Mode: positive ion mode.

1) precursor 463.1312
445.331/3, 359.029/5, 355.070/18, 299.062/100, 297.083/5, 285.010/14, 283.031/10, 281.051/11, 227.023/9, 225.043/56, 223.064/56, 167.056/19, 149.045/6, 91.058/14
C23H25F3N2O5S, [M+H-2H2O]+, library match (level 2). SMILES CC1CN(c2ccc(OC(F)(F)F)cc2)CC(C)N1S(=O)(=O)c1cccc2c1CC(C(=O)O)C2. RT 615 s.
Annotated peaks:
  m/z 359.029 C17H9F2N2O3S+
  m/z 355.070 C19H10F3N2O2+
  m/z 299.062 C16H13NO3S+•
  m/z 297.083 C20H10FN2+
  m/z 281.051 C16H11NO2S+•
  m/z 91.058 C4H11S+

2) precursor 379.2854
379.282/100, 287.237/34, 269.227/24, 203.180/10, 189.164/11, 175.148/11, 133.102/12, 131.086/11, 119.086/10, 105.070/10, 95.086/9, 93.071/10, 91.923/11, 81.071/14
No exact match. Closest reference: MG 18:3 ([M+H]+ 353.2686), shifted by +26.0157 (+C2H2). Ion C23H39O4+, neutral C23H38O4. Treat the relationship as a lead only. RT 612 s.
Annotated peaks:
  m/z 379.282 C23H39O4+ precursor
  m/z 287.237 C20H31O+
  m/z 269.227 C20H29+
  m/z 203.180 C15H23+
  m/z 189.164 C14H21+
  m/z 175.148 C13H19+
  m/z 133.102 C10H13+
  m/z 131.086 C10H11+
  m/z 119.086 C9H11+
  m/z 105.070 C8H9+
  m/z 95.086 C7H11+
  m/z 93.071 C7H9+
  m/z 81.071 C6H9+

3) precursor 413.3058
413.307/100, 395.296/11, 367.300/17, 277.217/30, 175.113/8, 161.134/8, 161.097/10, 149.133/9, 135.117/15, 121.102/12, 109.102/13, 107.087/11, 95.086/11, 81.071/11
Ion formula C27H41O3+; adduct and structure open. Likely class: Steroids and steroid derivatives. RT 614 s.
Annotated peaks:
  m/z 413.307 C27H41O3+ precursor
  m/z 395.296 C27H39O2+
  m/z 367.300 C26H39O+
  m/z 277.217 C18H29O2+
  m/z 175.113 C12H15O+
  m/z 161.134 C12H17+
  m/z 161.097 C11H13O+
  m/z 149.133 C11H17+
  m/z 135.117 C10H15+
  m/z 121.102 C9H13+
  m/z 109.102 C8H13+
  m/z 107.087 C8H11+
  m/z 95.086 C7H11+
  m/z 81.071 C6H9+
Chance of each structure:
  CC(CCCC(C)C1CCC2C3C=CC4=CC(=O)CCC4(C)C3CCC12C)C(=O)O as [M+H]+ (in silico) 0.13
  3beta-hydroxycholest-5-en-7-one-26-oate, CC(CCCC(C)C1CCC2C3C(=O)C=C4CC(O)CCC4(C)C3CCC12C)C(=O)O as [M+H-H2O]+ 0.12
  something else 0.75

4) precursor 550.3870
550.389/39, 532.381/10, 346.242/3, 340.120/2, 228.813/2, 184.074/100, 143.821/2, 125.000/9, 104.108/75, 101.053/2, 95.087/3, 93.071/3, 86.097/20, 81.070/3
LPC 20:1, C28H56NO7P, [M+H]+; lysophosphatidylcholine by its class-specific fragments. RT 599 s.
Annotated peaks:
  m/z 550.389 C28H57NO7P+ precursor
  m/z 184.074 C5H15NO4P+
  m/z 125.000 C2H6O4P+
  m/z 104.108 C5H14NO+
  m/z 86.097 C5H12N+

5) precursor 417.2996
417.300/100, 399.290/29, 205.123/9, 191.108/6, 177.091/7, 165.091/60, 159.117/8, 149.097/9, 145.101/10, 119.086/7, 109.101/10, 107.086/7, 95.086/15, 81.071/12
Ion formula C26H41O4+; adduct and structure open. Likely class: Prenol lipids. RT 599 s.
Annotated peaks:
  m/z 417.300 C26H41O4+ precursor
  m/z 399.290 C26H39O3+
  m/z 205.123 C13H17O2+
  m/z 191.108 C12H15O2+
  m/z 177.091 C11H13O2+
  m/z 165.091 C10H13O2+
  m/z 159.117 C12H15+
  m/z 149.097 C10H13O+
  m/z 145.101 C11H13+
  m/z 119.086 C9H11+
  m/z 109.101 C8H13+
  m/z 107.086 C8H11+
  m/z 95.086 C7H11+
  m/z 81.071 C6H9+

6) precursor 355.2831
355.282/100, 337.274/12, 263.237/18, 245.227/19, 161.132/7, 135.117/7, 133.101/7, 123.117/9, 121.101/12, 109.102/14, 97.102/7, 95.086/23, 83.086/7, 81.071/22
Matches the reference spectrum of MG 18:2: C21H38O4, ion [M+H]+. Belongs to monoacylglycerol. RT 613 s.
Annotated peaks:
  m/z 355.282 C21H39O4+ precursor
  m/z 337.274 C21H37O3+
  m/z 263.237 C18H31O+
  m/z 245.227 C18H29+
  m/z 135.117 C10H15+
  m/z 133.101 C10H13+
  m/z 123.117 C9H15+
  m/z 121.101 C9H13+
  m/z 109.102 C8H13+
  m/z 97.102 C7H13+
  m/z 95.086 C7H11+
  m/z 83.086 C6H11+
  m/z 81.071 C6H9+

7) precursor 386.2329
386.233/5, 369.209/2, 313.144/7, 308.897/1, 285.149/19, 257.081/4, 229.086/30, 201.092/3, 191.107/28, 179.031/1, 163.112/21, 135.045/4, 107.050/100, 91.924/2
Ion formula C23H32NO4+; adduct and structure open. Likely class: Benzene and substituted derivatives. RT 609 s.
Annotated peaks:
  m/z 386.233 C23H32NO4+ precursor
  m/z 313.144 C19H21O4+
  m/z 285.149 C18H21O3+
  m/z 257.081 C15H13O4+
  m/z 229.086 C14H13O3+
  m/z 191.107 C12H15O2+
  m/z 163.112 C11H15O+
  m/z 107.050 C7H7O+

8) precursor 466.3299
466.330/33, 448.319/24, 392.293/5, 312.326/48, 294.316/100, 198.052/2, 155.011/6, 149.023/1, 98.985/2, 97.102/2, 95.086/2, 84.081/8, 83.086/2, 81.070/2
C23H49NO6P+; most likely C23H48NO6P as [M+H]+. No structure assigned. Likely class: Glycerophospholipids. RT 598 s.
Annotated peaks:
  m/z 466.330 C23H49NO6P+ precursor
  m/z 448.319 C23H47NO5P+
  m/z 392.293 C20H43NO4P+
  m/z 312.326 C20H42NO+
  m/z 294.316 C20H40N+
  m/z 155.011 C3H8O5P+
  m/z 84.081 C5H10N+

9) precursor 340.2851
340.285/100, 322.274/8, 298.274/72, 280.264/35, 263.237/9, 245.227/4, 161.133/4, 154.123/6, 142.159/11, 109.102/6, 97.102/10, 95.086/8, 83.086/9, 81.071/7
Ion formula C20H38NO3+; adduct and structure open. RT 610 s.
Annotated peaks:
  m/z 340.285 C20H38NO3+ precursor
  m/z 322.274 C20H36NO2+
  m/z 298.274 C18H36NO2+
  m/z 280.264 C18H34NO+
  m/z 263.237 C18H31O+
  m/z 245.227 C18H29+
  m/z 161.133 C12H17+
  m/z 154.123 C9H16NO+
  m/z 142.159 C9H20N+
  m/z 109.102 C8H13+
  m/z 97.102 C7H13+
  m/z 95.086 C7H11+
  m/z 83.086 C6H11+
  m/z 81.071 C6H9+

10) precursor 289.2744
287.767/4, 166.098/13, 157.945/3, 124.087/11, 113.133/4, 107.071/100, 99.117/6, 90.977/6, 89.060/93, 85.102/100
C17H37O3+; most likely C17H36O3 as [M+H]+. No structure assigned. RT 611 s.
Annotated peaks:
  m/z 113.133 C8H17+
  m/z 107.071 C4H11O3+
  m/z 99.117 C7H15+
  m/z 85.102 C6H13+

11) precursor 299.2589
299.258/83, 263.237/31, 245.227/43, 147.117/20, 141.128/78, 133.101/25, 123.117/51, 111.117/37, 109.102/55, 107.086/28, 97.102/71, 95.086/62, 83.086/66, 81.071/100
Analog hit: FA 18:2 | [M+H]+ | delta +18.0106 | +H2O. That gives C18H35O3+. The scaffold is a hypothesis. RT 605 s.
Annotated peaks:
  m/z 299.258 C18H35O3+ precursor
  m/z 263.237 C18H31O+
  m/z 245.227 C18H29+
  m/z 147.117 C11H15+
  m/z 141.128 C9H17O+
  m/z 133.101 C10H13+
  m/z 123.117 C9H15+
  m/z 111.117 C8H15+
  m/z 109.102 C8H13+
  m/z 107.086 C8H11+
  m/z 97.102 C7H13+
  m/z 95.086 C7H11+
  m/z 83.086 C6H11+
  m/z 81.071 C6H9+

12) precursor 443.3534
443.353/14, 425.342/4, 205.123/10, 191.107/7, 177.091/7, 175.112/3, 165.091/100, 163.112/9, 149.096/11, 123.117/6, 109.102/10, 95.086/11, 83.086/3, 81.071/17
Ion formula C29H47O3+; adduct and structure open. Likely class: Prenol lipids. RT 601 s.
Annotated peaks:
  m/z 443.353 C29H47O3+ precursor
  m/z 425.342 C29H45O2+
  m/z 205.123 C13H17O2+
  m/z 191.107 C12H15O2+
  m/z 177.091 C11H13O2+
  m/z 165.091 C10H13O2+
  m/z 163.112 C11H15O+
  m/z 149.096 C10H13O+
  m/z 123.117 C9H15+
  m/z 109.102 C8H13+
  m/z 95.086 C7H11+
  m/z 81.071 C6H9+

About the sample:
Organism: Mus musculus
Instrument: Q Exactive
Preparation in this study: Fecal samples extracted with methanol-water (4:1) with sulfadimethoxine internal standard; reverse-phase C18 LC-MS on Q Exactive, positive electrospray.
Material: feces
Method: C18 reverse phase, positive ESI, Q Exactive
Extract: methanol-water (4:1)
Health: healthy
Title: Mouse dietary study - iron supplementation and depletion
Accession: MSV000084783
